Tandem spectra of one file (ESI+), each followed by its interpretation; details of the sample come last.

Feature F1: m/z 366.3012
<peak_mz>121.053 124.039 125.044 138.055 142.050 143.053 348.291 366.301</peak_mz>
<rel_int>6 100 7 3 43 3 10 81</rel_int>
<annotation>"" "C6H6NO2+" "" "" "C6H8NO3+" "" "C22H38NO2+ (loss of H2O)" "C22H40NO3+ (precursor)"</annotation>
Call: C22H40NO3+; most likely C22H39NO3 as [M+H]+. No structure assigned. Observed at 512 s.

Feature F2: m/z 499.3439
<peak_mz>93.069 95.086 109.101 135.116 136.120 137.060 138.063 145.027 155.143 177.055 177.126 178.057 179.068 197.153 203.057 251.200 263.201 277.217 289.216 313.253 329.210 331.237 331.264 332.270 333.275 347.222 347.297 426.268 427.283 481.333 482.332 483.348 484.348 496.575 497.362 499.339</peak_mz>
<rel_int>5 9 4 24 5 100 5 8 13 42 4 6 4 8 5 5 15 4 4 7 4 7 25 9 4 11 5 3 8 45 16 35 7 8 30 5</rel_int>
<annotation>"C7H9+" "C7H11+" "C8H13+" "C10H15+" "" "C8H9O2+" "" "" "C10H19O+" "C10H9O3+" "C12H17O+" "" "" "C12H21O2+" "" "C16H27O2+" "C17H27O2+" "" "C19H29O2+" "C22H33O+" "" "" "C22H35O2+" "" "" "C21H31O4+" "" "" "C27H39O4+ (loss of C4H8O)" "C31H45O4+ (loss of H2O)" "" "" "" "" "" "C31H47O5+ (precursor)"</annotation>
Call: Precursor ion composition C31H47O5+; no structure assigned. Observed at 517 s.

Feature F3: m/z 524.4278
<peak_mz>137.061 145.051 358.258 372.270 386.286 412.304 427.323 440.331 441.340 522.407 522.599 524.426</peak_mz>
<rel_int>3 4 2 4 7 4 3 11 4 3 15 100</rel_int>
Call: Unknown. Observed at 530 s.

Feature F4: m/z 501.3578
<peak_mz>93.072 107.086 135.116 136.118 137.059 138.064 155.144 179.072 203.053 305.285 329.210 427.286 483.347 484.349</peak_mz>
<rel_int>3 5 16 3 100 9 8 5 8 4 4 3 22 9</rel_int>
<annotation>"" "C8H11+" "C10H15+" "" "C8H9O2+" "" "" "" "" "" "" "" "C31H47O4+ (loss of H2O)" ""</annotation>
Call: Best ion formula, uncertain: C31H49O5+. Observed at 537 s.

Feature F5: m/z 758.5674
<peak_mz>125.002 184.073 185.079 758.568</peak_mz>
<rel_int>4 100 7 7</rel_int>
<annotation>"" "C5H15NO4P+" "" "C42H81NO8P+ (precursor)"</annotation>
Call: Lipid: PC 34:2 (C42H80NO8P, [M+H]+). Only the total of carbons and double bonds is known. Observed at 591 s.

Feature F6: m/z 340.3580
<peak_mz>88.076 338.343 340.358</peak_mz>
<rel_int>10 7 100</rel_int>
<annotation>"C4H10NO+" "" "C22H46NO+ (precursor)"</annotation>
Call: C22H46NO+; most likely C22H45NO as [M+H]+. No structure assigned. Observed at 599 s.
Chance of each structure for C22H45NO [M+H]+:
4-octadecylmorpholine, CCCCCCCCCCCCCCCCCCN1CCOCC1: 0.15
N-octadecylbutanamide, CCCCCCCCCCCCCCCCCCNC(=O)CCC: 0.04
none of these: 0.81

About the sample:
Source given for the study: food metagenome
MS platform: maXis
Extract: ethanol-water
Method: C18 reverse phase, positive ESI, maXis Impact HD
Material: food
Project: GFOP - Food - Plate1-26;28
